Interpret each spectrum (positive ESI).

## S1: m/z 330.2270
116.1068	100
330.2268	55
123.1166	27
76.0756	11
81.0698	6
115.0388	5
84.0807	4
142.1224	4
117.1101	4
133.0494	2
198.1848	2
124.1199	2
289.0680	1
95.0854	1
Ion C17H32NO5+, likely [M+H]+ of C17H31NO5; structure open. Likely class: Fatty Acyls. Retention time: 2.7 min.
Ranked candidates for C17H31NO5 [M+H]+: COCCN1C(C)(C)CC(OC(=O)CCCC(=O)O)CC1(C)C (in silico) (0.09) | COCCN1C(C)(C)CC(OC(=O)CCC(=O)OC)CC1(C)C (in silico) (0.06) | other (0.85)
Peak formulas, by exact mass: m/z 76.0756 C3H10NO+ | m/z 81.0698 C6H9+ | m/z 84.0807 C5H10N+ | m/z 115.0388 C5H7O3+ | m/z 116.1068 C6H14NO+ | m/z 123.1166 C9H15+ | m/z 330.2268 precursor

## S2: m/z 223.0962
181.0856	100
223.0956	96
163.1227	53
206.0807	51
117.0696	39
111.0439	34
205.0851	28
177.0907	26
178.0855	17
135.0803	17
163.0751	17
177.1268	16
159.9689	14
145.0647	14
Ion C12H15O4+, likely [M+H]+ of C12H14O4; structure open. Retention time: 2.7 min.
Peak formulas, by exact mass: m/z 111.0439 C6H7O2+ | m/z 117.0696 C9H9+ | m/z 135.0803 C9H11O+ | m/z 145.0647 C10H9O+ | m/z 163.0751 C10H11O2+ | m/z 177.0907 C11H13O2+ | m/z 181.0856 C10H13O3+ | m/z 205.0851 C12H13O3+ | m/z 223.0956 precursor

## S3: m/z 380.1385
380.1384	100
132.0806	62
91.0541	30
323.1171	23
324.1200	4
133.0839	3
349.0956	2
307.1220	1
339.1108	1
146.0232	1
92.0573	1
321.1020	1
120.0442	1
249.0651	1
Level 2: Benzomalvin B | C24H17N3O2 | [M+H]+ | CN1C(=O)c2ccccc2-n2c(nc3ccccc3c2=O)C1=Cc1ccccc1. Belongs to Organoheterocyclic compounds / Pyrimidodiazepines. Retention time: 2.7 min.
Peak formulas, by exact mass: m/z 91.0541 C7H7+ benzyl/tropylium | m/z 120.0442 C7H6NO+ | m/z 132.0806 C9H10N+ | m/z 249.0651 C15H9N2O2+ | m/z 307.1220 C22H15N2+ | m/z 321.1020 C22H13N2O+ | m/z 323.1171 C22H15N2O+ | m/z 349.0956 C23H13N2O2+ | m/z 380.1384 precursor

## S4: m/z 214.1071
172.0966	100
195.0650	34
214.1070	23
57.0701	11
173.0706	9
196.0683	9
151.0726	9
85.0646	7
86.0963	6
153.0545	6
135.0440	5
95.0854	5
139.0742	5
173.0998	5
Composition C10H16NO4+; not identified further. Retention time: 2.8 min.
Peak formulas, by exact mass: m/z 57.0701 C4H9+ | m/z 85.0646 C5H9O+ | m/z 86.0963 C5H12N+ | m/z 95.0854 C7H11+ | m/z 135.0440 C8H7O2+ | m/z 139.0742 C8H11O2+ | m/z 153.0545 C8H9O3+ | m/z 172.0966 C8H14NO3+ | m/z 214.1070 precursor

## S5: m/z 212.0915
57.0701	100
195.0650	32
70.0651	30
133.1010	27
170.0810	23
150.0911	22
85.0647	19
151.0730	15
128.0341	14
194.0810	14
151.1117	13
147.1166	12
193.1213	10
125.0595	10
Composition C10H14NO4+; not identified further. Retention time: 2.9 min.
Peak formulas, by exact mass: m/z 57.0701 C4H9+ | m/z 70.0651 C4H8N+ | m/z 85.0647 C5H9O+ | m/z 125.0595 C7H9O2+ | m/z 128.0341 C5H6NO3+ | m/z 150.0911 C9H12NO+ | m/z 170.0810 C8H12NO3+ | m/z 194.0810 C10H12NO3+ | m/z 195.0650 C10H11O4+

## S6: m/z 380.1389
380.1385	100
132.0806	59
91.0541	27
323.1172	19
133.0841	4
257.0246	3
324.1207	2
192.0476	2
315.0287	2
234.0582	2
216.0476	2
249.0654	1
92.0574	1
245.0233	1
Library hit: Benzomalvin B; C24H17N3O2; [M+H]+; CN1C(=O)c2ccccc2-n2c(nc3ccccc3c2=O)C1=Cc1ccccc1. Isomers are not excluded. (Organoheterocyclic compounds / Pyrimidodiazepines). Retention time: 2.9 min.
Peak formulas, by exact mass: m/z 91.0541 C7H7+ benzyl/tropylium | m/z 132.0806 C9H10N+ | m/z 249.0654 C15H9N2O2+ | m/z 323.1172 C22H15N2O+ | m/z 380.1385 precursor

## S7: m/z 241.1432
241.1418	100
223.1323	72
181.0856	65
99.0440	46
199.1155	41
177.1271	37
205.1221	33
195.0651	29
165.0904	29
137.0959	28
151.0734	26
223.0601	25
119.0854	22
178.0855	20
Ion C13H21O4+, likely [M+H]+ of C13H20O4; structure open. Retention time: 2.9 min.
Peak formulas, by exact mass: m/z 99.0440 C5H7O2+ | m/z 119.0854 C9H11+ | m/z 137.0959 C9H13O+ | m/z 165.0904 C10H13O2+ | m/z 177.1271 C12H17O+ | m/z 181.0856 C10H13O3+ | m/z 205.1221 C13H17O2+ | m/z 223.1323 C13H19O3+ | m/z 241.1418 precursor

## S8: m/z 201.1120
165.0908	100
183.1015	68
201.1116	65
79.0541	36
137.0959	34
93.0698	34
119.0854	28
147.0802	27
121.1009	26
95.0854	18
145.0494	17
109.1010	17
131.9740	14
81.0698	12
Composition C10H17O4+; not identified further. Retention time: 3.0 min.
Peak formulas, by exact mass: m/z 79.0541 C6H7+ | m/z 81.0698 C6H9+ | m/z 93.0698 C7H9+ | m/z 95.0854 C7H11+ | m/z 109.1010 C8H13+ | m/z 119.0854 C9H11+ | m/z 121.1009 C9H13+ | m/z 137.0959 C9H13O+ | m/z 145.0494 C6H9O4+ | m/z 147.0802 C10H11O+ | m/z 165.0908 C10H13O2+ | m/z 183.1015 C10H15O3+ | m/z 201.1116 precursor

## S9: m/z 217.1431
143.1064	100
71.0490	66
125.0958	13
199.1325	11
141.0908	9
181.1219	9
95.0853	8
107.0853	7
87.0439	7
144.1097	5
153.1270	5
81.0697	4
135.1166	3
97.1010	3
Ion C11H21O4+, likely [M+H]+ of C11H20O4; structure open. Retention time: 3.1 min.
Peak formulas, by exact mass: m/z 71.0490 C4H7O+ | m/z 81.0697 C6H9+ | m/z 87.0439 C4H7O2+ | m/z 95.0853 C7H11+ | m/z 107.0853 C8H11+ | m/z 125.0958 C8H13O+ | m/z 141.0908 C8H13O2+ | m/z 143.1064 C8H15O2+ | m/z 153.1270 C10H17O+ | m/z 181.1219 C11H17O2+ | m/z 199.1325 C11H19O3+

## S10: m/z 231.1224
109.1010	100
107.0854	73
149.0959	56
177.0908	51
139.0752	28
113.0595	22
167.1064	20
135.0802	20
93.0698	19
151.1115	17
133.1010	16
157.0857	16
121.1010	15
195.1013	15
Ion C11H19O5+, likely [M+H]+ of C11H18O5; structure open. Retention time: 3.1 min.
Peak formulas, by exact mass: m/z 93.0698 C7H9+ | m/z 107.0854 C8H11+ | m/z 109.1010 C8H13+ | m/z 113.0595 C6H9O2+ | m/z 121.1010 C9H13+ | m/z 133.1010 C10H13+ | m/z 135.0802 C9H11O+ | m/z 139.0752 C8H11O2+ | m/z 149.0959 C10H13O+ | m/z 151.1115 C10H15O+ | m/z 157.0857 C8H13O3+ | m/z 167.1064 C10H15O2+ | m/z 177.0908 C11H13O2+ | m/z 195.1013 C11H15O3+

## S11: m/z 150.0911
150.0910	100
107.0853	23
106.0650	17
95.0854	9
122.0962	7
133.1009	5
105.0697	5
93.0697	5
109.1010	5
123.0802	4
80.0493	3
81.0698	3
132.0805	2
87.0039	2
Composition C9H12NO+; not identified further. Retention time: 3.1 min.
Peak formulas, by exact mass: m/z 80.0493 C5H6N+ | m/z 81.0698 C6H9+ | m/z 93.0697 C7H9+ | m/z 95.0854 C7H11+ | m/z 105.0697 C8H9+ | m/z 106.0650 C7H8N+ | m/z 107.0853 C8H11+ | m/z 122.0962 C8H12N+ | m/z 123.0802 C8H11O+ | m/z 132.0805 C9H10N+ | m/z 150.0910 precursor

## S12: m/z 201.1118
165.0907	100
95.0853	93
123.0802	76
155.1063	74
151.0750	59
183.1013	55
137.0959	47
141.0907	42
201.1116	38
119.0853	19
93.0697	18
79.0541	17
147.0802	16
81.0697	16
Composition C10H17O4+; not identified further. Retention time: 3.2 min.
Peak formulas, by exact mass: m/z 79.0541 C6H7+ | m/z 81.0697 C6H9+ | m/z 93.0697 C7H9+ | m/z 95.0853 C7H11+ | m/z 119.0853 C9H11+ | m/z 123.0802 C8H11O+ | m/z 137.0959 C9H13O+ | m/z 141.0907 C8H13O2+ | m/z 147.0802 C10H11O+ | m/z 151.0750 C9H11O2+ | m/z 155.1063 C9H15O2+ | m/z 165.0907 C10H13O2+ | m/z 183.1013 C10H15O3+ | m/z 201.1116 precursor

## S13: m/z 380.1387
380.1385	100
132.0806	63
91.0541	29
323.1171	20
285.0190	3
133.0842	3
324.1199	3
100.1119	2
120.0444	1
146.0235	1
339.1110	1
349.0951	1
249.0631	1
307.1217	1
Level 2: Benzomalvin B | C24H17N3O2 | [M+H]+ | CN1C(=O)c2ccccc2-n2c(nc3ccccc3c2=O)C1=Cc1ccccc1. Compound class: Organoheterocyclic compounds > Pyrimidodiazepines. Retention time: 3.2 min.
Peak formulas, by exact mass: m/z 91.0541 C7H7+ benzyl/tropylium | m/z 120.0444 C7H6NO+ | m/z 132.0806 C9H10N+ | m/z 307.1217 C22H15N2+ | m/z 323.1171 C22H15N2O+ | m/z 339.1110 C22H15N2O2+ | m/z 380.1385 precursor

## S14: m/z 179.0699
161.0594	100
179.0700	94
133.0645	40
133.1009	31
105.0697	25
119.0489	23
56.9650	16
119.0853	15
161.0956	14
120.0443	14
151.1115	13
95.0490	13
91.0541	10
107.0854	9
Composition C10H11O3+; not identified further. May be an in-source fragment. Retention time: 3.2 min.
Peak formulas, by exact mass: m/z 91.0541 C7H7+ | m/z 95.0490 C6H7O+ | m/z 105.0697 C8H9+ | m/z 107.0854 C8H11+ | m/z 119.0489 C8H7O+ | m/z 133.0645 C9H9O+ | m/z 161.0594 C10H9O2+ | m/z 179.0700 precursor

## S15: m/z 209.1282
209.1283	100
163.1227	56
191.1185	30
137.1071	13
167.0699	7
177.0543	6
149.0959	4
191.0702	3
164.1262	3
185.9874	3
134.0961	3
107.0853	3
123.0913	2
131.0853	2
Composition C11H17N2O2+; not identified further. Retention time: 3.2 min.
Peak formulas, by exact mass: m/z 107.0853 C8H11+ | m/z 123.0913 C7H11N2+ | m/z 131.0853 C10H11+ | m/z 134.0961 C9H12N+ | m/z 137.1071 C8H13N2+ | m/z 149.0959 C10H13O+ | m/z 163.1227 C10H15N2+ | m/z 191.1185 C11H15N2O+ | m/z 209.1283 precursor

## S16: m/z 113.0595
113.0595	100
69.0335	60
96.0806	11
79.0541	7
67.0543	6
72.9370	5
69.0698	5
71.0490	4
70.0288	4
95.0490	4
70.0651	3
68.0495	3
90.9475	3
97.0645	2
Composition C6H9O2+; not identified further. May be an in-source fragment. Retention time: 3.2 min.
Peak formulas, by exact mass: m/z 67.0543 C5H7+ | m/z 69.0335 C4H5O+ | m/z 69.0698 C5H9+ | m/z 71.0490 C4H7O+ | m/z 95.0490 C6H7O+ | m/z 113.0595 precursor

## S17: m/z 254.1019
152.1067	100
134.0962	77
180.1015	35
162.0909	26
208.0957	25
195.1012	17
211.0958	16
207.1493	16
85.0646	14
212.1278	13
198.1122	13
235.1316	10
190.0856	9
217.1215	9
Composition C12H16NO5+; not identified further. Retention time: 3.3 min.
Peak formulas, by exact mass: m/z 85.0646 C5H9O+ | m/z 134.0962 C9H12N+ | m/z 152.1067 C9H14NO+ | m/z 162.0909 C10H12NO+ | m/z 180.1015 C10H14NO2+ | m/z 190.0856 C11H12NO2+ | m/z 195.1012 C11H15O3+ | m/z 198.1122 C10H16NO3+ | m/z 208.0957 C11H14NO3+ | m/z 211.0958 C11H15O4+

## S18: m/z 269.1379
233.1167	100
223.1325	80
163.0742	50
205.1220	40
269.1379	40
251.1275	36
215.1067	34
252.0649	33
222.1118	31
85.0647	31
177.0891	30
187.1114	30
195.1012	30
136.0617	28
Ion C14H21O5+, likely [M+H]+ of C14H20O5; structure open. Retention time: 3.3 min.
Peak formulas, by exact mass: m/z 85.0647 C5H9O+ | m/z 163.0742 C10H11O2+ | m/z 187.1114 C13H15O+ | m/z 195.1012 C11H15O3+ | m/z 205.1220 C13H17O2+ | m/z 215.1067 C14H15O2+ | m/z 223.1325 C13H19O3+ | m/z 233.1167 C14H17O3+ | m/z 251.1275 C14H19O4+ | m/z 269.1379 precursor

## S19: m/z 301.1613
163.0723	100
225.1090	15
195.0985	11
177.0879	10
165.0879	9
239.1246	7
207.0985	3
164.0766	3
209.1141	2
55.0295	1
Ion C11H21N6O4+, likely [M+H]+ of C11H20N6O4; structure open. Retention time: 3.3 min.
Ranked candidates: COCNc1nc(N(CO)COC)nc(N(CO)COC)n1 as [M+H-H2O]+ (0.18) | COCNc1nc(NC(C)=O)nc(N(COC)COC)n1 as [M+H]+ (0.07) | COCN(CO)c1nc(NCO)nc(N(COC)COC)n1 as [M+H-H2O]+ (0.06) | COCNc1nc(N(C)COC)nc(N(C=O)COC)n1 as [M+H]+ (0.04) | other (0.65)
Peak formulas, by exact mass: m/z 163.0723 C6H7N6+ | m/z 165.0879 C6H9N6+ | m/z 195.0985 C7H11N6O+ | m/z 225.1090 C8H13N6O2+ | m/z 239.1246 C9H15N6O2+

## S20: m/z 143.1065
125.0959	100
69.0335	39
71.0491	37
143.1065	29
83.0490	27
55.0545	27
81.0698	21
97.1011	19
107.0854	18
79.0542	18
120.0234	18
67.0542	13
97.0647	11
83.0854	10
Composition C8H15O2+; not identified further. May be an in-source fragment. Retention time: 3.4 min.
Peak formulas, by exact mass: m/z 55.0545 C4H7+ | m/z 67.0542 C5H7+ | m/z 69.0335 C4H5O+ | m/z 71.0491 C4H7O+ | m/z 79.0542 C6H7+ | m/z 81.0698 C6H9+ | m/z 83.0490 C5H7O+ | m/z 83.0854 C6H11+ | m/z 97.0647 C6H9O+ | m/z 97.1011 C7H13+ | m/z 107.0854 C8H11+ | m/z 125.0959 C8H13O+ | m/z 143.1065 precursor

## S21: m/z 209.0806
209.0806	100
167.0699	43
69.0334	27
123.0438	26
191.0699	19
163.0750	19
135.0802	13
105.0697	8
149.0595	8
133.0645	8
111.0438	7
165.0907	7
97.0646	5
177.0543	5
Composition C11H13O4+; not identified further. Retention time: 3.4 min.
Peak formulas, by exact mass: m/z 69.0334 C4H5O+ | m/z 97.0646 C6H9O+ | m/z 105.0697 C8H9+ | m/z 111.0438 C6H7O2+ | m/z 123.0438 C7H7O2+ | m/z 133.0645 C9H9O+ | m/z 135.0802 C9H11O+ | m/z 149.0595 C9H9O2+ | m/z 163.0750 C10H11O2+ | m/z 165.0907 C10H13O2+ | m/z 167.0699 C9H11O3+ | m/z 177.0543 C10H9O3+ | m/z 191.0699 C11H11O3+ | m/z 209.0806 precursor

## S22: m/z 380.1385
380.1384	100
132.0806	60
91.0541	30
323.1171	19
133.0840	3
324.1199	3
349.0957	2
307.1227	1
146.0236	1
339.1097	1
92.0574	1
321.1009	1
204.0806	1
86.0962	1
Level 2: Benzomalvin B | C24H17N3O2 | [M+H]+ | c12ccccc1nc1n(c2=O)-c2ccccc2C(=O)N(C)C1=Cc1ccccc1. Compound class: Pyrimidodiazepines. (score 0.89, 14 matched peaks). Retention time: 3.4 min.
Peak formulas, by exact mass: m/z 91.0541 C7H7+ benzyl/tropylium | m/z 132.0806 C9H10N+ | m/z 204.0806 C15H10N+ | m/z 307.1227 C22H15N2+ | m/z 321.1009 C22H13N2O+ | m/z 323.1171 C22H15N2O+ | m/z 349.0957 C23H13N2O2+ | m/z 380.1384 precursor

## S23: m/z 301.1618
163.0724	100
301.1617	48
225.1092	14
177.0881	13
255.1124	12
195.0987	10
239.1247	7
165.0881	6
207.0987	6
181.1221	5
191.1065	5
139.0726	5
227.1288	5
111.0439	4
Ion C11H21N6O4+, likely [M+H]+ of C11H20N6O4; structure open. Retention time: 3.5 min.
Ranked candidates: COCNc1nc(N(CO)COC)nc(N(CO)COC)n1 as [M+H-H2O]+ (0.18) | COCNc1nc(NC(C)=O)nc(N(COC)COC)n1 as [M+H]+ (0.07) | COCN(CO)c1nc(NCO)nc(N(COC)COC)n1 as [M+H-H2O]+ (0.06) | COCNc1nc(N(C)COC)nc(N(C=O)COC)n1 as [M+H]+ (0.04) | other (0.65)
Peak formulas, by exact mass: m/z 111.0439 C6H7O2+ | m/z 163.0724 C6H7N6+ | m/z 165.0881 C6H9N6+ | m/z 195.0987 C7H11N6O+ | m/z 207.0987 C8H11N6O+ | m/z 225.1092 C8H13N6O2+ | m/z 239.1247 C9H15N6O2+ | m/z 301.1617 precursor

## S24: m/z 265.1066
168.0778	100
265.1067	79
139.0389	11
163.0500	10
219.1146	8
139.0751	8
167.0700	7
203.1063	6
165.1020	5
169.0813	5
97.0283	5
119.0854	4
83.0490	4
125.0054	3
Composition C14H17O5+; not identified further. Retention time: 3.5 min.
Peak formulas, by exact mass: m/z 97.0283 C5H5O2+ | m/z 119.0854 C9H11+ | m/z 139.0389 C7H7O3+ | m/z 139.0751 C8H11O2+ | m/z 167.0700 C9H11O3+ | m/z 168.0778 C9H12O3+• | m/z 203.1063 C13H15O2+ | m/z 265.1067 precursor

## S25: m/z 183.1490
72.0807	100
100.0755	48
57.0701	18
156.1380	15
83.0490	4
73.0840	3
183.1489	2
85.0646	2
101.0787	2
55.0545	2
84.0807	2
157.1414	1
Composition C10H19N2O+; not identified further. Retention time: 3.5 min.
Peak formulas, by exact mass: m/z 57.0701 C4H9+ | m/z 72.0807 C4H10N+ | m/z 83.0490 C5H7O+ | m/z 100.0755 C5H10NO+ | m/z 156.1380 C9H18NO+ | m/z 183.1489 precursor

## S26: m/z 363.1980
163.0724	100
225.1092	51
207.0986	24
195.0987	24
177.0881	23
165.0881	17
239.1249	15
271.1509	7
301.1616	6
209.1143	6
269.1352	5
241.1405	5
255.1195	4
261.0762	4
Ion C13H27N6O6+, likely [M+H]+ of C13H26N6O6; structure open. Likely class: Organonitrogen compounds. Retention time: 3.6 min.
Ranked candidates for C13H26N6O6 [M+H]+: COCN(CO)c1nc(N(CO)COC)nc(N(COC)COC)n1 (0.47) | COCN(COC)c1nc(N(CO)CO)nc(N(COC)COC)n1 (0.21) | COCN(CO)c1nc(N(COC)COC)nc(N(CO)C(C)O)n1 (0.03) | other (0.29)
Peak formulas, by exact mass: m/z 163.0724 C6H7N6+ | m/z 165.0881 C6H9N6+ | m/z 177.0881 C7H9N6+ | m/z 195.0987 C7H11N6O+ | m/z 241.1405 C9H17N6O2+ | m/z 269.1352 C10H17N6O3+ | m/z 271.1509 C10H19N6O3+ | m/z 301.1616 C11H21N6O4+

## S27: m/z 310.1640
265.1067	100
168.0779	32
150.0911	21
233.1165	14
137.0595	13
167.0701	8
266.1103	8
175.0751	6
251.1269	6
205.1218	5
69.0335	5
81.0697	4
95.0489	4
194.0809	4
Composition C16H24NO5+; not identified further. Retention time: 3.6 min.
Peak formulas, by exact mass: m/z 69.0335 C4H5O+ | m/z 81.0697 C6H9+ | m/z 95.0489 C6H7O+ | m/z 137.0595 C8H9O2+ | m/z 150.0911 C9H12NO+ | m/z 167.0701 C9H11O3+ | m/z 168.0779 C9H12O3+• | m/z 175.0751 C11H11O2+ | m/z 194.0809 C10H12NO3+ | m/z 205.1218 C13H17O2+ | m/z 233.1165 C14H17O3+ | m/z 251.1269 C14H19O4+ | m/z 265.1067 C14H17O5+

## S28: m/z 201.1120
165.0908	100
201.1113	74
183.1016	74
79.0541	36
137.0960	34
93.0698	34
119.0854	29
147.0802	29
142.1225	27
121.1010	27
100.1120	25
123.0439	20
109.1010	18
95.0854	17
Composition C10H17O4+; not identified further. Retention time: 3.6 min.
Peak formulas, by exact mass: m/z 79.0541 C6H7+ | m/z 93.0698 C7H9+ | m/z 95.0854 C7H11+ | m/z 109.1010 C8H13+ | m/z 119.0854 C9H11+ | m/z 121.1010 C9H13+ | m/z 123.0439 C7H7O2+ | m/z 137.0960 C9H13O+ | m/z 147.0802 C10H11O+ | m/z 165.0908 C10H13O2+ | m/z 183.1016 C10H15O3+ | m/z 201.1113 precursor

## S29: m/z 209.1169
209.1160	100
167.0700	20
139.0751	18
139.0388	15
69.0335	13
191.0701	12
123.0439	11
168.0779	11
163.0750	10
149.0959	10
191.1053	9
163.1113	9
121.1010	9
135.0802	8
Composition C12H17O3+; not identified further. Likely class: Pyrans. Retention time: 3.6 min.
Peak formulas, by exact mass: m/z 69.0335 C4H5O+ | m/z 121.1010 C9H13+ | m/z 123.0439 C7H7O2+ | m/z 135.0802 C9H11O+ | m/z 139.0388 C7H7O3+ | m/z 139.0751 C8H11O2+ | m/z 149.0959 C10H13O+ | m/z 163.0750 C10H11O2+ | m/z 163.1113 C11H15O+ | m/z 167.0700 C9H11O3+ | m/z 168.0779 C9H12O3+• | m/z 209.1160 precursor

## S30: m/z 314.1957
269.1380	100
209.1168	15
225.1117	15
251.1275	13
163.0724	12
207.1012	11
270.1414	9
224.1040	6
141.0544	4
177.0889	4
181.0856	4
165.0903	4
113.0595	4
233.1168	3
Composition C16H28NO5+; not identified further. Retention time: 3.6 min.
Peak formulas, by exact mass: m/z 141.0544 C7H9O3+ | m/z 209.1168 C12H17O3+ | m/z 225.1117 C12H17O4+ | m/z 251.1275 C14H19O4+ | m/z 269.1380 C14H21O5+

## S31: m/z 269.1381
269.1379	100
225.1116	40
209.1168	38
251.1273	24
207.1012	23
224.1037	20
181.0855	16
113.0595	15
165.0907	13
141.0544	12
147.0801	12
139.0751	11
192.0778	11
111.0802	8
Composition C14H21O5+; not identified further. Retention time: 3.6 min.
Peak formulas, by exact mass: m/z 111.0802 C7H11O+ | m/z 113.0595 C6H9O2+ | m/z 139.0751 C8H11O2+ | m/z 141.0544 C7H9O3+ | m/z 147.0801 C10H11O+ | m/z 165.0907 C10H13O2+ | m/z 181.0855 C10H13O3+ | m/z 192.0778 C11H12O3+• | m/z 207.1012 C12H15O3+ | m/z 209.1168 C12H17O3+ | m/z 224.1037 C12H16O4+• | m/z 225.1116 C12H17O4+ | m/z 251.1273 C14H19O4+ | m/z 269.1379 precursor

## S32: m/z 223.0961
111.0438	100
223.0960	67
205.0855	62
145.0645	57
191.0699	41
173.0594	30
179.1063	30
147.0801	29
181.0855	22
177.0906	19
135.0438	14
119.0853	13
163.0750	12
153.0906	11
Composition C12H15O4+; not identified further. Retention time: 3.6 min.
Peak formulas, by exact mass: m/z 111.0438 C6H7O2+ | m/z 119.0853 C9H11+ | m/z 135.0438 C8H7O2+ | m/z 145.0645 C10H9O+ | m/z 147.0801 C10H11O+ | m/z 153.0906 C9H13O2+ | m/z 163.0750 C10H11O2+ | m/z 173.0594 C11H9O2+ | m/z 177.0906 C11H13O2+ | m/z 179.1063 C11H15O2+ | m/z 181.0855 C10H13O3+ | m/z 191.0699 C11H11O3+ | m/z 205.0855 C12H13O3+ | m/z 223.0960 precursor

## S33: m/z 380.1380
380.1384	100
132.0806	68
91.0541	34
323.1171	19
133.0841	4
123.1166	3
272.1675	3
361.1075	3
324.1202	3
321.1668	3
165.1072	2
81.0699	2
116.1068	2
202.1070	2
Tentative: Benzomalvin B (C24H17N3O2, [M+H]+), CN1C(=O)c2ccccc2-n2c(nc3ccccc3c2=O)C1=Cc1ccccc1, or a close isomer. Belongs to Organoheterocyclic compounds > Pyrimidodiazepines. Retention time: 3.7 min.
Peak formulas, by exact mass: m/z 91.0541 C7H7+ | m/z 132.0806 C9H10N+ | m/z 323.1171 C22H15N2O+ | m/z 380.1384 precursor

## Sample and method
Source: Alternaria
Instrument: Q Exactive
Sample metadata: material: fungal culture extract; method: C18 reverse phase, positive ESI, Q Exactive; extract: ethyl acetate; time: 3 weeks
Study: Chemical and Genetic Fungal Diversity
Repository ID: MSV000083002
